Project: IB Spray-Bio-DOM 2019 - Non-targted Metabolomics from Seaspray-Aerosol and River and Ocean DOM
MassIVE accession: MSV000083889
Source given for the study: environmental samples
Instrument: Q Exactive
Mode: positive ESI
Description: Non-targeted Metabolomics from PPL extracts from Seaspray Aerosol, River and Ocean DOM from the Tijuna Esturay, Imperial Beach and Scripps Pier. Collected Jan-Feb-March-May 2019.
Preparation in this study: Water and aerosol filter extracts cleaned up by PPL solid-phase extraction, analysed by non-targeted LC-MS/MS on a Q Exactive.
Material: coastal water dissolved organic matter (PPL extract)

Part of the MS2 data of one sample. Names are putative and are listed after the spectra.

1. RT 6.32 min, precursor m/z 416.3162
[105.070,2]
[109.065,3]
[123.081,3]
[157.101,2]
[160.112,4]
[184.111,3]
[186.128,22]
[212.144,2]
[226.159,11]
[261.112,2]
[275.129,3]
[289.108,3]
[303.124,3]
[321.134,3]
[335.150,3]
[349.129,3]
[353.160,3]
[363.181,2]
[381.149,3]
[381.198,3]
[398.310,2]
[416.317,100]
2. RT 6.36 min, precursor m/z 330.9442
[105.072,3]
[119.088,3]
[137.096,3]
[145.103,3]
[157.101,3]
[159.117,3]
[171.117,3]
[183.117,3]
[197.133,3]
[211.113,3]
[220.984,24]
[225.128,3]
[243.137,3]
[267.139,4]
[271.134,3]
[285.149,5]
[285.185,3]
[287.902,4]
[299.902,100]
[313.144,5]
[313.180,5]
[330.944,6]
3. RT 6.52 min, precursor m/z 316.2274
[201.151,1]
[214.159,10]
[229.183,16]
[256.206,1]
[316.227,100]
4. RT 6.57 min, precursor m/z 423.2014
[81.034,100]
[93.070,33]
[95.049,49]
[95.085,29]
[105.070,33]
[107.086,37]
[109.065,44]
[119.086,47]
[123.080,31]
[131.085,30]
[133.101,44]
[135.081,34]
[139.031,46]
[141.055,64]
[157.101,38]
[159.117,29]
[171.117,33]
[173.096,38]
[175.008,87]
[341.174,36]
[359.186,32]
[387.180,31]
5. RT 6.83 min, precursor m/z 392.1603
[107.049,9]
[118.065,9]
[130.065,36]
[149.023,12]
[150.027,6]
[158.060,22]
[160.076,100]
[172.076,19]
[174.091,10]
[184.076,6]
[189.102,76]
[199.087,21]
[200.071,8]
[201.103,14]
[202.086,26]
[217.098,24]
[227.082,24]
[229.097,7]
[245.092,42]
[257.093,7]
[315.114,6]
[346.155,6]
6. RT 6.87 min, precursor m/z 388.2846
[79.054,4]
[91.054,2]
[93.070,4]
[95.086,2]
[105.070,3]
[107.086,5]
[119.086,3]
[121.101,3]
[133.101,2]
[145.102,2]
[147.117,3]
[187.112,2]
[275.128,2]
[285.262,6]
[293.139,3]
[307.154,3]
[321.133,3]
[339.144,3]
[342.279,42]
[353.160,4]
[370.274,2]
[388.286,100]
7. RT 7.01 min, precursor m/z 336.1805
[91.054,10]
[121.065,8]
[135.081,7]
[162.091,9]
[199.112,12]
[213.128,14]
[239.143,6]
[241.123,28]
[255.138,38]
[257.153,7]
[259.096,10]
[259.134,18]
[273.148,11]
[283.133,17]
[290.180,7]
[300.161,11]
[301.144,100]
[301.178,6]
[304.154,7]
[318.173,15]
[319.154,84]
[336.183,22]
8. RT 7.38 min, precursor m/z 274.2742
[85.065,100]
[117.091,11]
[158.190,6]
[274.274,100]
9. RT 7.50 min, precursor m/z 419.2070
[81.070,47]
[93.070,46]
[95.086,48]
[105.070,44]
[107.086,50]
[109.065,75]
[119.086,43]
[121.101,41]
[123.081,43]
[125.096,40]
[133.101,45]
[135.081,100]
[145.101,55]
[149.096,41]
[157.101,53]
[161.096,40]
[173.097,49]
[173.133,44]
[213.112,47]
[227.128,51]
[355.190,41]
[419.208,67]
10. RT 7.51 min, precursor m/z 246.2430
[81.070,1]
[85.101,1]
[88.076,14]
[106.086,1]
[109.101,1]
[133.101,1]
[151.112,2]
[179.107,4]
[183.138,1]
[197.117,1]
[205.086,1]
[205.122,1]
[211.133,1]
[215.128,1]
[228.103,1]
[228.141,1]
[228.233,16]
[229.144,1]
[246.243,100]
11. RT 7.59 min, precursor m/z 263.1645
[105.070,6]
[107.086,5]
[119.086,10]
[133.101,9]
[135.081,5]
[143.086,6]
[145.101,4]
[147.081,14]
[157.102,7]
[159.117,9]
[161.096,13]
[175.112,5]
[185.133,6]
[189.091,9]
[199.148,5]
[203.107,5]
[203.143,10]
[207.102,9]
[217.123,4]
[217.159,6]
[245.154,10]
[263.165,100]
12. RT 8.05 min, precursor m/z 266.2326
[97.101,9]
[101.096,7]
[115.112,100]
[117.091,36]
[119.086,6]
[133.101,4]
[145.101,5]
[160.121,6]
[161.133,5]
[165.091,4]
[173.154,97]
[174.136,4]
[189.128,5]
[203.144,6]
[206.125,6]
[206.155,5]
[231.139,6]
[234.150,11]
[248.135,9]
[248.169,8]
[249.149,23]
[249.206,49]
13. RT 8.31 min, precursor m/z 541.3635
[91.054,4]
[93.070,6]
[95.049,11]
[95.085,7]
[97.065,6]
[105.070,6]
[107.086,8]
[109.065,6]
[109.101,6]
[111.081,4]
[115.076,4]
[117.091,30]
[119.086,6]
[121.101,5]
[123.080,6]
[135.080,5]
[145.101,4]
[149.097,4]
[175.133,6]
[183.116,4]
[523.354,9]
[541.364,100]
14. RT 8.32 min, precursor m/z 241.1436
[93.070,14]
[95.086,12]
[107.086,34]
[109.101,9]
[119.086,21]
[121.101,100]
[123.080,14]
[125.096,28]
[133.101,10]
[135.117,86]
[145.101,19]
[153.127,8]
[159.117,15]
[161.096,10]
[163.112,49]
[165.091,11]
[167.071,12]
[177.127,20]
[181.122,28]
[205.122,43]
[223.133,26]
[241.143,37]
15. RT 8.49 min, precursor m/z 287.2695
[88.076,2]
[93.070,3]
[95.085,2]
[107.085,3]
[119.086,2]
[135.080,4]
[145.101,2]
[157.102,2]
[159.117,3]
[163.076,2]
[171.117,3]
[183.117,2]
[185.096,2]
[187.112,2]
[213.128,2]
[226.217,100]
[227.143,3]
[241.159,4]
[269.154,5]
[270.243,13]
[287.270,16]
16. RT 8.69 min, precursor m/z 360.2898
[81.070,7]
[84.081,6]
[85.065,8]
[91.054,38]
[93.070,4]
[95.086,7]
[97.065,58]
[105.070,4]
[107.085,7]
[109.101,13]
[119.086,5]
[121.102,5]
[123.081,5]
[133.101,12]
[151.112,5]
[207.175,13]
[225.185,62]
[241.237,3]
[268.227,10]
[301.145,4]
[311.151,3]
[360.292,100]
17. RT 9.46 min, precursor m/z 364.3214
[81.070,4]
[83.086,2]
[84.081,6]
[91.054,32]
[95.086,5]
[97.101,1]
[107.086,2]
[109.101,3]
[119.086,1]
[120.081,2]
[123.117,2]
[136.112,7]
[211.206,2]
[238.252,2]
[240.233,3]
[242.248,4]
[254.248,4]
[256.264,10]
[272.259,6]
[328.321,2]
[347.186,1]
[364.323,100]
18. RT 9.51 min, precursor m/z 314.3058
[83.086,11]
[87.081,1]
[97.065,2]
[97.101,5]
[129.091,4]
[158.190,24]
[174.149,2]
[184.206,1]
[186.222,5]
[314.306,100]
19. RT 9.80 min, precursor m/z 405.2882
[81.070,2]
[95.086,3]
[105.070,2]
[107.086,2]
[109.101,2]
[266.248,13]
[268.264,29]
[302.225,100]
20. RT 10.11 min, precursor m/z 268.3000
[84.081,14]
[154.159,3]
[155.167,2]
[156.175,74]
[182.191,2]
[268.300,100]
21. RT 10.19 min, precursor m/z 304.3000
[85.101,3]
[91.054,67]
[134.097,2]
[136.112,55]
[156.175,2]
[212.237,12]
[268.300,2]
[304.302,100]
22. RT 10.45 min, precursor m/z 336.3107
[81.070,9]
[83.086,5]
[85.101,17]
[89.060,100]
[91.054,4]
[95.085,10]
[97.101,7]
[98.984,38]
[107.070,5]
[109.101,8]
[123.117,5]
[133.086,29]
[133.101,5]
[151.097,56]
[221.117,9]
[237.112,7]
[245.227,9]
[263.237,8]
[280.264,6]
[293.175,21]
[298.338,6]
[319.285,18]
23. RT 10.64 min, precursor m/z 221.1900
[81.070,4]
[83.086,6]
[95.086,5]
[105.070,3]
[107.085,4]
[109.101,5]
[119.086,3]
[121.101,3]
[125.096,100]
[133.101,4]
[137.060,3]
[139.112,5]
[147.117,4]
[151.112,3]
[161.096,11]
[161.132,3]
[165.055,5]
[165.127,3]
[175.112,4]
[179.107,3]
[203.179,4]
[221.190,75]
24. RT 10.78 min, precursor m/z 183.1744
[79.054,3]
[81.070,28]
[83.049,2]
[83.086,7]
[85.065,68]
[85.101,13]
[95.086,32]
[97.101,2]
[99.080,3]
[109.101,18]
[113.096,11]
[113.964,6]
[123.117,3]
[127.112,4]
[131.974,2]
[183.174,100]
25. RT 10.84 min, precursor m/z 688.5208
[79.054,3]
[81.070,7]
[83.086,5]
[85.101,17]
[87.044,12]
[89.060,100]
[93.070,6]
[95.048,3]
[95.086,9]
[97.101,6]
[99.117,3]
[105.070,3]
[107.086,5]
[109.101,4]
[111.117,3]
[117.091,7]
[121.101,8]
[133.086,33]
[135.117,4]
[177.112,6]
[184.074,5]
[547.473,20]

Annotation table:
1 (416.3162): Composition C26H42NO3+; not identified further.
Assigned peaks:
  416.317: C26H42NO3+ (precursor)
  226.159: C16H20N+
  212.144: C15H18N+
  186.128: C13H16N+
  160.112: C11H14N+
  157.101: C12H13+
  123.081: C8H11O+
  109.065: C7H9O+
  105.070: C8H9+
2 (330.9442): C11H13Br2N2+; most likely C11H12Br2N2 as [M+H]+. No structure assigned.
Assigned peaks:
  330.944: C11H13Br2N2+ (precursor)
  299.902: C10H8Br2N+
  220.984: C10H8BrN+•
3 (316.2274): Composition C20H30NO2+; not identified further.
Assigned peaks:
  316.227: C20H30NO2+ (precursor)
  229.183: C16H23N+•
  214.159: C15H20N+
4 (423.2014): C22H31O8+; most likely C22H30O8 as [M+H]+. No structure assigned.
Assigned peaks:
  387.180: C22H27O6+
  359.186: C21H27O5+
  341.174: C21H25O4+
  173.096: C12H13O+
  171.117: C13H15+
  159.117: C12H15+
  157.101: C12H13+
  141.055: C7H9O3+
  135.081: C9H11O+
  133.101: C10H13+
  131.085: C10H11+
  123.080: C8H11O+
  119.086: C9H11+
  109.065: C7H9O+
  107.086: C8H11+
  105.070: C8H9+
  95.085: C7H11+
  95.049: C6H7O+
  93.070: C7H9+
  81.034: C5H5O+
5 (392.1603): C22H22N3O4+; most likely C22H21N3O4 as [M+H]+. No structure assigned.
Assigned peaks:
  346.155: C21H20N3O2+
  315.114: C20H15N2O2+
  257.093: C14H13N2O3+
  245.092: C13H13N2O3+
  229.097: C13H13N2O2+
  227.082: C13H11N2O2+
  217.098: C12H13N2O2+
  202.086: C12H12NO2+
  201.103: C12H13N2O+
  200.071: C12H10NO2+
  199.087: C12H11N2O+
  189.102: C11H13N2O+
  184.076: C12H10NO+
  174.091: C11H12NO+
  172.076: C11H10NO+
  160.076: C10H10NO+
  158.060: C10H8NO+
  149.023: C8H5O3+
  130.065: C9H8N+
  118.065: C8H8N+
  107.049: C7H7O+
Possible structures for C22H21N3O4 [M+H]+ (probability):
  0.23 N#CCCOc1ccc(C2OC(c3c[nH]c4ccccc34)C(=O)NC2CO)cc1
  0.13 N#CCCOc1ccc(C(O)C2COC(c3c[nH]c4ccccc34)C(=O)N2)cc1
  0.64 none of these
6 (388.2846): C24H38NO3+; most likely C24H37NO3 as [M+H]+. No structure assigned.
Assigned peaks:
  388.286: C24H38NO3+ (precursor)
  370.274: C24H36NO2+
  342.279: C23H36NO+
  187.112: C13H15O+
  147.117: C11H15+
  145.102: C11H13+
  133.101: C10H13+
  121.101: C9H13+
  119.086: C9H11+
  107.086: C8H11+
  105.070: C8H9+
  95.086: C7H11+
  93.070: C7H9+
  91.054: C7H7+
  79.054: C6H7+
7 (336.1805): C18H26NO5+; most likely C18H22O5 as [M+NH4]+. No structure assigned.
Assigned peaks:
  336.183: C18H26NO5+ (precursor)
  319.154: C18H23O5+
  304.154: C17H22NO4+
  301.144: C18H21O4+
  283.133: C18H19O3+
  273.148: C17H21O3+
  259.134: C16H19O3+
  259.096: C15H15O4+
  257.153: C17H21O2+
  255.138: C17H19O2+
  241.123: C16H17O2+
  239.143: C17H19O+
  213.128: C15H17O+
  199.112: C14H15O+
  162.091: C10H12NO+
  135.081: C9H11O+
  121.065: C8H9O+
  91.054: C7H7+
8 (274.2742): Composition C16H36NO2+; not identified further.
Assigned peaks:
  274.274: C16H36NO2+ (precursor)
  158.190: C10H24N+
  117.091: C6H13O2+
  85.065: C5H9O+
9 (419.2070): Composition C23H31O7+; not identified further.
Assigned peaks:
  419.208: C23H31O7+ (precursor)
  355.190: C22H27O4+
  227.128: C12H19O4+
  213.112: C11H17O4+
  173.133: C13H17+
  173.097: C12H13O+
  161.096: C11H13O+
  157.101: C12H13+
  149.096: C10H13O+
  145.101: C11H13+
  135.081: C9H11O+
  133.101: C10H13+
  125.096: C8H13O+
  123.081: C8H11O+
  121.101: C9H13+
  119.086: C9H11+
  109.065: C7H9O+
  107.086: C8H11+
  105.070: C8H9+
  95.086: C7H11+
  93.070: C7H9+
  81.070: C6H9+
10 (246.2430): Composition C14H32NO2+; not identified further.
Assigned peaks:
  246.243: C14H32NO2+ (precursor)
  228.233: C14H30NO+
  109.101: C8H13+
  85.101: C6H13+
11 (263.1645): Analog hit: parthenolide | C=C1C(=O)OC2C1CCC(C)=CCCC1(C)OC21 | [M+H]+ | delta +14.0157 | +CH2. 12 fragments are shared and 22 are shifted. Formula C16H22O3, [M+H]+. The link is tentative.
Assigned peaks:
  263.165: C16H23O3+ (precursor)
  245.154: C16H21O2+
  217.159: C15H21O+
  217.123: C14H17O2+
  203.143: C14H19O+
  203.107: C13H15O2+
  199.148: C15H19+
  189.091: C12H13O2+
  185.133: C14H17+
  175.112: C12H15O+
  161.096: C11H13O+
  159.117: C12H15+
  157.102: C12H13+
  147.081: C10H11O+
  145.101: C11H13+
  143.086: C11H11+
  135.081: C9H11O+
  133.101: C10H13+
  119.086: C9H11+
  107.086: C8H11+
  105.070: C8H9+
12 (266.2326): C13H32NO4+; most likely C13H28O4 as [M+NH4]+. No structure assigned.
Assigned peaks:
  249.206: C13H29O4+
  173.154: C10H21O2+
  133.101: C10H13+
  119.086: C9H11+
  117.091: C6H13O2+
  115.112: C7H15O+
  101.096: C6H13O+
  97.101: C7H13+
13 (541.3635): Ion formula probably C32H49N2O5+.
Assigned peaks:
  541.364: C32H49N2O5+ (precursor)
  523.354: C32H47N2O4+
  183.116: C14H15+
  175.133: C9H19O3+
  149.097: C10H13O+
  145.101: C11H13+
  135.080: C9H11O+
  123.080: C8H11O+
  121.101: C9H13+
  119.086: C9H11+
  117.091: C6H13O2+
  115.076: C6H11O2+
  111.081: C7H11O+
  109.101: C8H13+
  109.065: C7H9O+
  107.086: C8H11+
  105.070: C8H9+
  97.065: C6H9O+
  95.085: C7H11+
  95.049: C6H7O+
  93.070: C7H9+
  91.054: C7H7+
14 (241.1436): Level 3: related to the [M+H]+ ion of 12-hydroxyjasmonic acid, O=C(O)CC1CCC(=O)C1CC=CCCO, with +CH2 (+14.0157 Da). (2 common, 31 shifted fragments) That gives C13H20O4 ([M+H]+). Treat the relationship as a lead only.
Assigned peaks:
  241.143: C13H21O4+ (precursor)
  223.133: C13H19O3+
  205.122: C13H17O2+
  181.122: C11H17O2+
  177.127: C12H17O+
  167.071: C9H11O3+
  165.091: C10H13O2+
  163.112: C11H15O+
  161.096: C11H13O+
  159.117: C12H15+
  145.101: C11H13+
  135.117: C10H15+
  133.101: C10H13+
  123.080: C8H11O+
  121.101: C9H13+
  119.086: C9H11+
  107.086: C8H11+
  95.086: C7H11+
  93.070: C7H9+
15 (287.2695): C16H35N2O2+; most likely C16H34N2O2 as [M+H]+. No structure assigned.
Assigned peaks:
  287.270: C16H35N2O2+ (precursor)
  270.243: C16H32NO2+
  226.217: C14H28NO+
  135.080: C9H11O+
Possible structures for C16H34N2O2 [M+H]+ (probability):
  0.46 N-[2-(2-hydroxyethylamino)ethyl]dodecanamide, CCCCCCCCCCCC(=O)NCCNCCO
  0.54 none of these
16 (360.2898): Composition C23H38NO2+; not identified further.
Assigned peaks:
  360.292: C23H38NO2+ (precursor)
  268.227: C16H30NO2+
  225.185: C14H25O2+
  207.175: C14H23O+
  151.112: C10H15O+
  133.101: C10H13+
  123.081: C8H11O+
  121.102: C9H13+
  119.086: C9H11+
  109.101: C8H13+
  107.085: C8H11+
  105.070: C8H9+
  97.065: C6H9O+
  95.086: C7H11+
  93.070: C7H9+
  91.054: C7H7+
  85.065: C5H9O+
  84.081: C5H10N+
  81.070: C6H9+
17 (364.3214): C23H42NO2+; most likely C23H42NO2 as [M]+. No structure assigned.
Assigned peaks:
  364.323: C23H42NO2+ (precursor)
  272.259: C16H34NO2+
  256.264: C16H34NO+
  254.248: C16H32NO+
  242.248: C15H32NO+
  240.233: C15H30NO+
  238.252: C16H32N+
  211.206: C14H27O+
  136.112: C9H14N+
  123.117: C9H15+
  120.081: C8H10N+
  119.086: C9H11+
  109.101: C8H13+
  107.086: C8H11+
  97.101: C7H13+
  95.086: C7H11+
  91.054: C7H7+
  84.081: C5H10N+
  83.086: C6H11+
  81.070: C6H9+
18 (314.3058): C19H40NO2+; most likely C19H40NO2 as [M]+. No structure assigned.
Assigned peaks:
  314.306: C19H40NO2+ (precursor)
  186.222: C12H28N+
  184.206: C12H26N+
  174.149: C9H20NO2+
  158.190: C10H24N+
  129.091: C7H13O2+
  97.101: C7H13+
  97.065: C6H9O+
  87.081: C5H11O+
  83.086: C6H11+
Possible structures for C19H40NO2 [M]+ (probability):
  0.11 CCCCCCCCCC[N+](C)(C)CCCCCC(=O)OC (in silico)
  0.89 none of these
19 (405.2882): Not annotated.
20 (268.3000): Composition C18H38N+; not identified further.
Assigned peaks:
  268.300: C18H38N+ (precursor)
  156.175: C10H22N+
  154.159: C10H20N+
  84.081: C5H10N+
21 (304.3000): No confident match or formula.
22 (336.3107): [M+NH4]+ of C18H38O4: Triethylene Glycol Monododecyl Ether, CCCCCCCCCCCCOCCOCCOCCO, or an isomer much like it.
Assigned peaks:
  319.285: C18H39O4+
  151.097: C6H15O4+
  133.101: C10H13+
  123.117: C9H15+
  109.101: C8H13+
  107.070: C4H11O3+
  97.101: C7H13+
  95.085: C7H11+
  91.054: C7H7+
  85.101: C6H13+
  83.086: C6H11+
  81.070: C6H9+
Possible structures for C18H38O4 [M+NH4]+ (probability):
  0.50 Triethylene Glycol Monododecyl Ether, CCCCCCCCCCCCOCCOCCOCCO
  0.03 2-[2-[2-(3-methylundecoxy)ethoxy]ethoxy]ethanol, CCCCCCCCC(C)CCOCCOCCOCCO
  0.47 none of these
23 (221.1900): Composition C15H25O+; not identified further.
Assigned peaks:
  221.190: C15H25O+ (precursor)
  139.112: C9H15O+
  133.101: C10H13+
  125.096: C8H13O+
  109.101: C8H13+
  107.085: C8H11+
  95.086: C7H11+
  83.086: C6H11+
  81.070: C6H9+
24 (183.1744): C12H23O+; most likely C12H22O as [M+H]+. No structure assigned.
Assigned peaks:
  183.174: C12H23O+ (precursor)
  127.112: C8H15O+
  123.117: C9H15+
  113.096: C7H13O+
  109.101: C8H13+
  99.080: C6H11O+
  95.086: C7H11+
  85.101: C6H13+
  85.065: C5H9O+
  83.086: C6H11+
  81.070: C6H9+
  79.054: C6H7+
Possible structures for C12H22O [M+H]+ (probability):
  0.18 2-methylundec-2-en-4-one, CCCCCCCC(=O)C=C(C)C
  0.04 3-methylundec-2-en-4-one, CC=C(C)C(=O)CCCCCCC
  0.78 none of these
25 (688.5208): C34H74NO12+; most likely C34H70O12 as [M+NH4]+. No structure assigned. Likely class: Organooxygen compounds.
Assigned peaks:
  177.112: C8H17O4+
  135.117: C10H15+
  133.086: C6H13O3+
  121.101: C9H13+
  117.091: C6H13O2+
  109.101: C8H13+
  107.086: C8H11+
  97.101: C7H13+
  95.086: C7H11+
  93.070: C7H9+
  89.060: C4H9O2+
  87.044: C4H7O2+
  85.101: C6H13+
  83.086: C6H11+
  81.070: C6H9+
Possible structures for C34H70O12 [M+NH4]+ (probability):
  0.50 CCCCCCCCCCCCOCCOCCOCCOCCOCCOCCOCCOCCOCCOCCOCCO
  0.50 none of these
